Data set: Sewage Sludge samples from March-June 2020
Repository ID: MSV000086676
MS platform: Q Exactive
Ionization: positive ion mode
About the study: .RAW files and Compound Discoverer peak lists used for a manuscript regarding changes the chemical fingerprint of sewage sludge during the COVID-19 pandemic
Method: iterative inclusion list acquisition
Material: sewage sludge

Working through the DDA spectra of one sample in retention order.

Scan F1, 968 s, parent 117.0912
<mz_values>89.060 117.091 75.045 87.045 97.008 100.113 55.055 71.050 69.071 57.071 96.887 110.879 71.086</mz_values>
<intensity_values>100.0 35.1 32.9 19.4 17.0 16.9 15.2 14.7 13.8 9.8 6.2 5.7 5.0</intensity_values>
<assignment>"C4H9O2+ loss of C2H4" "C6H13O2+ precursor" "C3H7O2+ loss of C3H6" "C4H7O2+ loss of C2H6" "" "" "C4H7+ loss of C2H6O2" "C4H7O+ loss of C2H6O" "C5H9+ loss of CH4O2" "C4H9+ loss of C2H4O2" "" "" "C5H11+ loss of CH2O2"</assignment>
Interpretation: C6H13O2+; most likely C6H12O2 as [M+H]+. No structure assigned. Class: Fatty Acyls. Estimated probability 0.99.
Ranked candidates for C6H12O2 [M+H]+: 57% hexanoate, CCCCCC(=O)O; 10% 4-Methylvaleric acid, CC(C)CCC(=O)O; 5% 2-Methylvaleric Acid, CCCC(C)C(=O)O; 4% CCC(C)CC(=O)O; 24% none of these

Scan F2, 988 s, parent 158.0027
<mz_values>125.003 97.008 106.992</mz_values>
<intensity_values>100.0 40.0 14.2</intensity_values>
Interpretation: Unknown.

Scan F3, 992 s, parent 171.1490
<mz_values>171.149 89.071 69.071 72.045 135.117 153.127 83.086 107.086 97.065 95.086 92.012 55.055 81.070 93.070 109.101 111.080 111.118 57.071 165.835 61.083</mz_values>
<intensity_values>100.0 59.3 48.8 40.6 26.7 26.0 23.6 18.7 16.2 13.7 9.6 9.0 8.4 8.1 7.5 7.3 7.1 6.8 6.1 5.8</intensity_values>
<assignment>"C9H19N2O+ precursor" "C3H9N2O+ loss of C6H10" "C5H9+" "C3H6NO+ loss of C6H13N" "" "" "C6H11+ loss of C3H8N2O" "C8H11+ loss of CH8N2O" "C6H9O+ loss of C3H10N2" "C7H11+ loss of C2H8N2O" "" "C4H7+" "C6H9+ loss of C3H10N2O" "C7H9+ loss of C2H10N2O" "C8H13+ loss of CH6N2O" "C7H11O+ loss of C2H8N2" "C8H15+ loss of CH4N2O" "C4H9+" "" ""</assignment>
Interpretation: C9H19N2O+; most likely C9H18N2O as [M+H]+. No structure assigned. Estimated probability 0.91.

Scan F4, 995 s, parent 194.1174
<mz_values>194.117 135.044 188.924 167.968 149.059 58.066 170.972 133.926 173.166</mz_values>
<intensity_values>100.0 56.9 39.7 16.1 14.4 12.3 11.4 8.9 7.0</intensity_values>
<assignment>"C11H16NO2+ precursor" "C8H7O2+ loss of C3H9N" "" "" "C9H9O2+ loss of C2H7N" "C3H8N+" "" "" ""</assignment>
Interpretation: Composition C11H16NO2+; not identified further. Estimated probability 0.99.
Ranked candidates for C11H15NO2 [M+H]+: 42% 3,4-Methylenedioxy-N-methylamphetamine (MDMA), CNC(C)Cc1ccc2c(c1)OCO2; 7% 1,3-Benzodioxolylbutanamine, CCC(N)Cc1ccc2c(c1)OCO2; 6% Lobivine, CN(C)CCc1ccc2c(c1)OCO2; 4% 3,4-Methylenedioxyphentermine, CC(C)(N)Cc1ccc2c(c1)OCO2; 41% none of these

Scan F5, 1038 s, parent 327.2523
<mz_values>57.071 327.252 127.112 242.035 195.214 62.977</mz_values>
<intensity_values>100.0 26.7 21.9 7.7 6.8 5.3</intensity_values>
<assignment>"C4H9+" "C19H35O4+ precursor" "C8H15O+" "" "" ""</assignment>
Interpretation: Composition C19H35O4+; not identified further. Estimated probability 0.98.

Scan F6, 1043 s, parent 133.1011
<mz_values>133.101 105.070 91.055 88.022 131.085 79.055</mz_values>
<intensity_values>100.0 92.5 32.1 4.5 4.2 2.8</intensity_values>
<assignment>"C10H13+ precursor" "C8H9+ loss of C2H4" "C7H7+ loss of C3H6" "" "" ""</assignment>
Interpretation: Composition C10H13+; not identified further. Estimated probability 1.00.

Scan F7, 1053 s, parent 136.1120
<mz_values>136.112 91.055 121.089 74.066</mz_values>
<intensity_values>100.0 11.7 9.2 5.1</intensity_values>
<assignment>"C9H14N+ precursor" "C7H7+ loss of C2H7N" "C8H11N+•" ""</assignment>
Interpretation: Composition C9H14N+; not identified further. Estimated probability 1.00.

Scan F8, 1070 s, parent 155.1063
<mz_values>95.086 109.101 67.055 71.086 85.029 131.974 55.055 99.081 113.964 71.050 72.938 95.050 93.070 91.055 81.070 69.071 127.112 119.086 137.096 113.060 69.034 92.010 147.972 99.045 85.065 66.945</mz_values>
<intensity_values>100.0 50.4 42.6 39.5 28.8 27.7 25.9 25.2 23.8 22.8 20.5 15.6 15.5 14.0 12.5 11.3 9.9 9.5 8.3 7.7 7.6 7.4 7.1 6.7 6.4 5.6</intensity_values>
<assignment>"C7H11+ loss of C2H4O2" "C8H13+ loss of CH2O2" "C5H7+ loss of C4H8O2" "C5H11+ loss of C4H4O2" "C4H5O2+ loss of C5H10" "" "C4H7+" "C6H11O+ loss of C3H4O" "" "C4H7O+ loss of C5H8O" "" "C6H7O+ loss of C3H8O" "C7H9+ loss of C2H6O2" "C7H7+ loss of C2H8O2" "C6H9+ loss of C3H6O2" "C5H9+ loss of C4H6O2" "C8H15O+ loss of CO" "C9H11+ loss of 2 H2O" "C9H13O+ loss of H2O" "C6H9O2+ loss of C3H6" "C4H5O+ loss of C5H10O" "" "" "C5H7O2+ loss of C4H8" "C5H9O+ loss of C4H6O" ""</assignment>
Interpretation: Composition C9H15O2+; not identified further. Estimated probability 1.00.
Ranked candidates: 8% 5-pentyl-3H-furan-2-one, CCCCCC1=CCC(=O)O1 as [M+H]+; 6% 4-oxononanoic acid, CCCCCC(=O)CCC(=O)O as [M+H-H2O]+; 86% none of these

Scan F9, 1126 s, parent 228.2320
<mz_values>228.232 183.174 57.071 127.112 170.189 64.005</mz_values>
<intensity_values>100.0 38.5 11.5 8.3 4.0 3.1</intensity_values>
<assignment>"C14H30NO+ precursor" "C12H23O+ loss of C2H7N" "C4H9+" "C8H15O+" "" ""</assignment>
Interpretation: Composition C14H30NO+; not identified further. Estimated probability 1.00.

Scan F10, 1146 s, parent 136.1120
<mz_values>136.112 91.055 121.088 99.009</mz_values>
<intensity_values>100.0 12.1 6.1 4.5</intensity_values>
<assignment>"C9H14N+ precursor" "C7H7+ loss of C2H7N" "C8H11N+•" ""</assignment>
Interpretation: Composition C9H14N+; not identified further. Estimated probability 1.00.

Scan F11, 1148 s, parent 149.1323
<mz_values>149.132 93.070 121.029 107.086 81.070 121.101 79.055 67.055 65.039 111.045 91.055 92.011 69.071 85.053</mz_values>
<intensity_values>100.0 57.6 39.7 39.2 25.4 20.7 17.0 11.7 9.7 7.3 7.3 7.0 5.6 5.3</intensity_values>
<assignment>"C11H17+ precursor" "C7H9+ loss of C4H8" "" "C8H11+ loss of C3H6" "C6H9+ loss of C5H8" "C9H13+ loss of C2H4" "C6H7+ loss of C5H10" "C5H7+ loss of C6H10" "C5H5+ loss of C6H12" "" "C7H7+ loss of C4H10" "" "C5H9+ loss of C6H8" ""</assignment>
Interpretation: Composition C11H17+; not identified further. Estimated probability 1.00.

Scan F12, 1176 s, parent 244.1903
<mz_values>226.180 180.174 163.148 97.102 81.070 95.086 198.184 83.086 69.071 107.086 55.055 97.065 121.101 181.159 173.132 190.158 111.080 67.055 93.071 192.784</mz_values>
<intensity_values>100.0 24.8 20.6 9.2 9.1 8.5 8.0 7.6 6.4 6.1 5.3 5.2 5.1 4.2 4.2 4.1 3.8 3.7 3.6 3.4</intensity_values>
<assignment>"C13H24NO2+ loss of H2O" "C12H22N+ loss of CH2O2 + H2O" "C12H19+ loss of CH7NO3" "C7H13+" "C6H9+" "C7H11+" "" "C6H11+" "C5H9+" "C8H11+" "C4H7+" "C6H9O+" "C9H13+" "C12H21O+ loss of CH5NO2" "C13H17+ loss of H9NO3" "" "" "" "" ""</assignment>
Interpretation: C13H26NO3+; most likely C13H25NO3 as [M+H]+. No structure assigned. Estimated probability 0.97.
Ranked candidates for C13H25NO3 [M+H]+: 21% 13-amino-13-oxotridecanoic acid, NC(=O)CCCCCCCCCCCC(=O)O (in silico); 79% none of these
